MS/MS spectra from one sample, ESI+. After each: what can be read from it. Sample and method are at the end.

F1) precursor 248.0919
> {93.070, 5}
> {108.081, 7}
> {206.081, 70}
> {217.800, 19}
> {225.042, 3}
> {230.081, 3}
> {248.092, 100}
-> Composition C13H14NO4+; not identified further. May be an in-source fragment. Estimated probability 0.96. It comes off at 181 s.
Peak assignments: 248.092: C13H14NO4+ precursor; 230.081: C13H12NO3+ (H2O lost); 206.081: C11H12NO3+ (C2H2O lost); 108.081: C7H10N+; 93.070: C7H9+

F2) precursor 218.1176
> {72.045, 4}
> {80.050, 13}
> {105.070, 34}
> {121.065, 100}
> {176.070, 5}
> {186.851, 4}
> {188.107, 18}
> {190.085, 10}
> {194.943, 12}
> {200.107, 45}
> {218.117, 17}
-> Likely formula C13H15NO2 ([M+H]+, ion C13H16NO2+). Estimated probability 0.88. It comes off at 172 s.
Possible structures for C13H15NO2 [M+H]+ (probability): OCc1cccn1CCc1ccc(O)cc1 (in silico) (0.14); [4-[[3-(hydroxymethyl)pyrrol-1-yl]methyl]phenyl]methanol, OCc1ccc(Cn2ccc(CO)c2)cc1 (0.05); not listed (0.81)
Peak assignments: 218.117: C13H16NO2+ precursor; 200.107: C13H14NO+ (H2O lost); 188.107: C12H14NO+ (CH2O lost); 176.070: C10H10NO2+ (C3H6 lost); 121.065: C8H9O+ (C5H7NO lost); 105.070: C8H9+; 80.050: C5H6N+; 72.045: C3H6NO+

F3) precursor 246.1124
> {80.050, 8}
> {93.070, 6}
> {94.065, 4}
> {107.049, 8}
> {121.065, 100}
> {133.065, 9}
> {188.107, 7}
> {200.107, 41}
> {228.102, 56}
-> Composition C14H16NO3+; not identified further. Estimated probability 1.00. It comes off at 174 s.
Peak assignments: 228.102: C14H14NO2+ (H2O lost); 200.107: C13H14NO+ (CH2O2 lost); 188.107: C12H14NO+ (C2H2O2 lost); 133.065: C9H9O+; 121.065: C8H9O+; 107.049: C7H7O+; 94.065: C6H8N+; 93.070: C7H9+; 80.050: C5H6N+

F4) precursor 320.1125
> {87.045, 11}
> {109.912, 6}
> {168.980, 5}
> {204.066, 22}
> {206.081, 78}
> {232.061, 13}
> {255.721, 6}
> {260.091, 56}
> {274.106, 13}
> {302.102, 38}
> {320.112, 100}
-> Likely formula C16H17NO6 ([M+H]+, ion C16H18NO6+). Estimated probability 0.98. It comes off at 182 s.
Peak assignments: 320.112: C16H18NO6+ precursor; 302.102: C16H16NO5+ (H2O lost); 260.091: C14H14NO4+ (C2H4O2 lost); 232.061: C12H10NO4+ (C4H8O2 lost); 206.081: C11H12NO3+; 204.066: C11H10NO3+; 87.045: C4H7O2+

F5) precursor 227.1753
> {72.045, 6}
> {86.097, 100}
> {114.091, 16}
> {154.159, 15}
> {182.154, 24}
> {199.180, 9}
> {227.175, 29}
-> Composition C12H23N2O2+; not identified further. Class: Carboxylic acids and derivatives. Estimated probability 1.00. It comes off at 177 s.
Peak assignments: 227.175: C12H23N2O2+ precursor; 199.180: C11H23N2O+ (CO lost); 182.154: C11H20NO+ (CH3NO lost); 154.159: C10H20N+ (C2H3NO2 lost); 114.091: C6H12NO+; 86.097: C5H12N+; 72.045: C3H6NO+

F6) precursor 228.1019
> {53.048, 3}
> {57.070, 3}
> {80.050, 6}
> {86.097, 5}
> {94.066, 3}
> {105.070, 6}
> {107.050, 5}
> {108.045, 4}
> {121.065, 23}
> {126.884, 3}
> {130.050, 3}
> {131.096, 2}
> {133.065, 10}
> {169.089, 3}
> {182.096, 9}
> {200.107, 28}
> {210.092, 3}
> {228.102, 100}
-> Composition C14H14NO2+; not identified further. Estimated probability 0.99. It comes off at 169 s.
Peak assignments: 228.102: C14H14NO2+ precursor; 210.092: C14H12NO+ (H2O lost); 200.107: C13H14NO+ (CO lost); 182.096: C13H12N+ (CH2O2 lost); 133.065: C9H9O+ (C5H5NO lost); 121.065: C8H9O+; 108.045: C6H6NO+; 107.050: C7H7O+; 105.070: C8H9+; 94.066: C6H8N+; 80.050: C5H6N+; 57.070: C4H9+

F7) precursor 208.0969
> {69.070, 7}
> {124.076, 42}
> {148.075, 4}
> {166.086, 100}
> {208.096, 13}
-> Likely formula C11H13NO3 ([M+H]+, ion C11H14NO3+). Estimated probability 0.92. It comes off at 180 s.
Peak assignments: 208.096: C11H14NO3+ precursor; 166.086: C9H12NO2+ (C2H2O lost); 148.075: C9H10NO+ (C2H4O2 lost); 124.076: C7H10NO+ (C4H4O2 lost); 69.070: C5H9+

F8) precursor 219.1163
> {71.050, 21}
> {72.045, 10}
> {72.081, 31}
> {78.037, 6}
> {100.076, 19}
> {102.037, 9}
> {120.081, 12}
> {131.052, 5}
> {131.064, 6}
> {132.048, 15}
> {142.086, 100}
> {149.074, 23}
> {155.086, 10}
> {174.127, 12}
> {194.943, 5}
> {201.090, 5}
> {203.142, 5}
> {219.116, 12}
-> Likely formula C9H18N2O2S ([M+H]+, ion C9H19N2O2S+). Class: Carboxylic acids and derivatives. Estimated probability 0.95. It comes off at 166 s.
Possible structures for C9H18N2O2S [M+H]+ (probability): CC(C)C(=O)NCCC(=O)NCCS (in silico) (0.16); N-[3-oxo-3-(2-sulfanylethylamino)propyl]butanamide, CCCC(=O)NCCC(=O)NCCS (0.08); not listed (0.76)
Peak assignments: 219.116: C9H19N2O2S+ precursor; 149.074: C5H13N2OS+ (C4H6O lost); 142.086: C7H12NO2+ (C2H7NS lost); 132.048: C5H10NOS+ (C4H9NO lost); 131.064: C5H11N2S+ (C4H8O2 lost); 131.052: C6H11OS+ (C3H8N2O lost); 120.081: C8H10N+ (CH9NO2S lost); 102.037: C4H8NS+; 100.076: C5H10NO+; 78.037: C2H8NS+; 72.081: C4H10N+; 72.045: C3H6NO+; 71.050: C4H7O+

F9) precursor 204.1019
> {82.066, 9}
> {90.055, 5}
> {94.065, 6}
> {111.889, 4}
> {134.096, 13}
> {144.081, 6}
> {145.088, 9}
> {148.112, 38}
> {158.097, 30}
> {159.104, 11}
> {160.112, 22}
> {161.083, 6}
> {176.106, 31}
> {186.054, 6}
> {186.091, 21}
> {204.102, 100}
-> Composition C12H14NO2+; not identified further. Estimated probability 1.00. It comes off at 187 s.
Peak assignments: 204.102: C12H14NO2+ precursor; 186.091: C12H12NO+ (H2O lost); 176.106: C11H14NO+ (CO lost); 161.083: C10H11NO+•; 160.112: C11H14N+ (CO2 lost); 159.104: C11H13N+•; 158.097: C11H12N+ (CH2O2 lost); 148.112: C10H14N+ (C2O2 lost); 145.088: C10H11N+•; 144.081: C10H10N+ (C2H4O2 lost); 134.096: C9H12N+ (C3H2O2 lost); 94.065: C6H8N+; 90.055: C3H8NO2+; 82.066: C5H8N+

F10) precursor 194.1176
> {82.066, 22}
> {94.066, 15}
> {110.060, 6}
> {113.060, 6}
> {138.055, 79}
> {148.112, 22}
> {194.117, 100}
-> Composition C11H16NO2+; not identified further. May be an in-source fragment. Estimated probability 1.00. It comes off at 189 s.
Peak assignments: 194.117: C11H16NO2+ precursor; 148.112: C10H14N+ (CH2O2 lost); 138.055: C7H8NO2+ (C4H8 lost); 113.060: C6H9O2+ (C5H7N lost); 110.060: C6H8NO+ (C5H8O lost); 94.066: C6H8N+; 82.066: C5H8N+

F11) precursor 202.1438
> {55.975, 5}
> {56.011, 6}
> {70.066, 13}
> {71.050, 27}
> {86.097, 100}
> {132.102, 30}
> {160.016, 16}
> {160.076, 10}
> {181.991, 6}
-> Likely formula C10H19NO3 ([M+H]+, ion C10H20NO3+). Class: Carboxylic acids and derivatives. Estimated probability 0.96. It comes off at 166 s.
Peak assignments: 132.102: C6H14NO2+ (C4H6O lost); 86.097: C5H12N+; 71.050: C4H7O+; 70.066: C4H8N+

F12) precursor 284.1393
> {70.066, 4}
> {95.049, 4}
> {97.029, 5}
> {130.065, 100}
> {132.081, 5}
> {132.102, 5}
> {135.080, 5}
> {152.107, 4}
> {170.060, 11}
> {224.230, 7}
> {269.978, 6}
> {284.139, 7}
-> [M+H]+ of C16H17N3O2: cyclo(L-Trp-L-Pro), O=C1NC(Cc2c[nH]c3ccccc23)C(=O)N2CCCC12, or an isomer much like it. Class: Carboxylic acids and derivatives. Estimated probability 0.93. It comes off at 156 s.
Possible structures for C16H17N3O2 [M+H]+ (probability): cyclo(L-Trp-L-Pro), O=C1NC(Cc2c[nH]c3ccccc23)C(=O)N2CCCC12 (0.93); not listed (0.07)
Peak assignments: 284.139: C16H18N3O2+ precursor; 170.060: C11H8NO+; 152.107: C9H14NO+; 135.080: C9H11O+; 132.081: C9H10N+; 130.065: C9H8N+; 97.029: C5H5O2+; 95.049: C6H7O+; 70.066: C4H8N+

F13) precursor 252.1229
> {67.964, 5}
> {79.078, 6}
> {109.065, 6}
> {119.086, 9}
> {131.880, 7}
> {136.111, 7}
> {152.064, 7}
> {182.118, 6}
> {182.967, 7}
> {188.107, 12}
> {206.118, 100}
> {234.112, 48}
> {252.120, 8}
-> Likely formula C13H17NO4 ([M+H]+, ion C13H18NO4+). Class: Carboxylic acids and derivatives. Estimated probability 0.96. It comes off at 182 s.
Peak assignments: 234.112: C13H16NO3+ (H2O lost); 206.118: C12H16NO2+ (CH2O2 lost); 188.107: C12H14NO+ (CH2O2 + H2O lost); 182.118: C10H16NO2+ (C3H2O2 lost); 136.111: C9H14N+; 119.086: C9H11+; 109.065: C7H9O+

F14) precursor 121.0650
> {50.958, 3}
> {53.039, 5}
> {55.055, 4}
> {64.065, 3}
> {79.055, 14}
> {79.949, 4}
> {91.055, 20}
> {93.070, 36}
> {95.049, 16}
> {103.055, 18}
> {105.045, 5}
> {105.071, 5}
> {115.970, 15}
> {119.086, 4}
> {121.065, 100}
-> Composition C8H9O+; not identified further. Class: Benzene and substituted derivatives. Estimated probability 1.00. It comes off at 169 s.
Peak assignments: 121.065: C8H9O+ precursor; 103.055: C8H7+ (H2O lost); 95.049: C6H7O+ (C2H2 lost); 93.070: C7H9+ (CO lost); 91.055: C7H7+ (CH2O lost); 79.055: C6H7+ (C2H2O lost); 55.055: C4H7+ (C4H2O lost); 53.039: C4H5+ (C4H4O lost)

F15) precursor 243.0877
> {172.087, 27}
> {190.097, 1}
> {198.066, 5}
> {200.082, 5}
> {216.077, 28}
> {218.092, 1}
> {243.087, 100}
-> lumichrome, C12H10N4O2, [M+H]+, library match (level 2). SMILES Cc1cc2nc3nc(O)nc(O)c3nc2cc1C. Compound class: Organoheterocyclic compounds > Pteridines and derivatives. It comes off at 161 s.
Peak assignments: 243.087: C12H11N4O2+ precursor; 216.077: C11H10N3O2+ (HCN lost); 200.082: C11H10N3O+ (HNCO lost); 198.066: C11H8N3O+ (CH3NO lost); 172.087: C10H10N3+ (C2HNO2 lost)

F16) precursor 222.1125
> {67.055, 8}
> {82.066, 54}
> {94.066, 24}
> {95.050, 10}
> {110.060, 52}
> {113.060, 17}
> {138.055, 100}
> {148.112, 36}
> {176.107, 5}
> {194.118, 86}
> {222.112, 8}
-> Likely formula C12H15NO3 ([M+H]+, ion C12H16NO3+). Estimated probability 0.80. It comes off at 185 s.
Possible structures for C12H15NO3 [M+H]+ (probability): CCC(C)C1C(=O)OCc2ccc(C=O)n21 (0.31); Cc1ccc(C=O)n1C1C(=O)OC(C)C1C (in silico) (0.03); not listed (0.66)
Peak assignments: 222.112: C12H16NO3+ precursor; 194.118: C11H16NO2+ (CO lost); 176.107: C11H14NO+ (CH2O2 lost); 148.112: C10H14N+ (C2H2O3 lost); 138.055: C7H8NO2+ (C5H8O lost); 113.060: C6H9O2+; 110.060: C6H8NO+; 95.050: C6H7O+; 94.066: C6H8N+; 82.066: C5H8N+; 67.055: C5H7+

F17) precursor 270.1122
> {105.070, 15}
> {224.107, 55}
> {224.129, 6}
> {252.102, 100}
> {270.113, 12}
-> Likely formula C16H15NO3 ([M+H]+, ion C16H16NO3+). Estimated probability 0.98. It comes off at 168 s.
Peak assignments: 270.113: C16H16NO3+ precursor; 252.102: C16H14NO2+ (H2O lost); 224.107: C15H14NO+ (CH2O2 lost); 105.070: C8H9+

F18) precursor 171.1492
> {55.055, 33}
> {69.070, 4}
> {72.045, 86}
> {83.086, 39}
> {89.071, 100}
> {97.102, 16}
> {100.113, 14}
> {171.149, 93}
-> Likely formula C9H18N2O ([M+H]+, ion C9H19N2O+). Estimated probability 0.90. It comes off at 163 s.
Possible structures for C9H18N2O [M+H]+ (probability): 3-Cyclohexyl-1,1-dimethylurea, CN(C)C(=O)NC1CCCCC1 (0.49); not listed (0.51)
Peak assignments: 171.149: C9H19N2O+ precursor; 100.113: C6H14N+ (C3H5NO lost); 97.102: C7H13+ (C2H6N2O lost); 89.071: C3H9N2O+ (C6H10 lost); 83.086: C6H11+ (C3H8N2O lost); 72.045: C3H6NO+ (C6H13N lost); 69.070: C5H9+; 55.055: C4H7+

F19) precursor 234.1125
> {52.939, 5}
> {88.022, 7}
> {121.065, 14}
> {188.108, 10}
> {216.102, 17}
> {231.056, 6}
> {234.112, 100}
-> Composition C13H16NO3+; not identified further. Estimated probability 0.98. It comes off at 153 s.
Possible structures for C13H15NO3 [M+H]+ (probability): 4-epiphyllanthine, O=C1C=C2C=CC3CC2(O1)C1CC(O)CCN31 (0.11); phyllantidine, O=C1C=C2C=CC3CC2(O1)C1CCCCN1O3 (0.08); O=C(O)CCCC(=O)N1CCc2ccccc21 (0.04); not listed (0.77)
Peak assignments: 234.112: C13H16NO3+ precursor; 216.102: C13H14NO2+ (H2O lost); 188.108: C12H14NO+ (CH2O2 lost); 121.065: C8H9O+

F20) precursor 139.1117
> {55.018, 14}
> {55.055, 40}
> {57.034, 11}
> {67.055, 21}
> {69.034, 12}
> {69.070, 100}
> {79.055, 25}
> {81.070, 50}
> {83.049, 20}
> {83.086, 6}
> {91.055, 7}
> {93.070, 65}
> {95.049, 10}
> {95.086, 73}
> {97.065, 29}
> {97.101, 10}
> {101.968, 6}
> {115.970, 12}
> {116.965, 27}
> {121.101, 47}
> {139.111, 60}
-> Composition C9H15O+; not identified further. Estimated probability 1.00. It comes off at 168 s.
Peak assignments: 139.111: C9H15O+ precursor; 121.101: C9H13+ (H2O lost); 97.101: C7H13+ (C2H2O lost); 97.065: C6H9O+ (C3H6 lost); 95.086: C7H11+ (C2H4O lost); 95.049: C6H7O+ (C3H8 lost); 93.070: C7H9+ (C2H6O lost); 91.055: C7H7+ (C2H8O lost); 83.086: C6H11+ (C3H4O lost); 83.049: C5H7O+ (C4H8 lost); 81.070: C6H9+ (C3H6O lost); 79.055: C6H7+ (C3H8O lost); 69.070: C5H9+ (C4H6O lost); 69.034: C4H5O+ (C5H10 lost); 67.055: C5H7+ (C4H8O lost); 57.034: C3H5O+ (C6H10 lost); 55.055: C4H7+ (C5H8O lost); 55.018: C3H3O+ (C6H12 lost)

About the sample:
Listed for the study as a whole: Botrytis cinerea, Bacillus subtilis
Instrument: Q Exactive HF
Run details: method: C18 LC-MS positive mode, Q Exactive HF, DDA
Study: Botrytis-Bacillus - Interaction
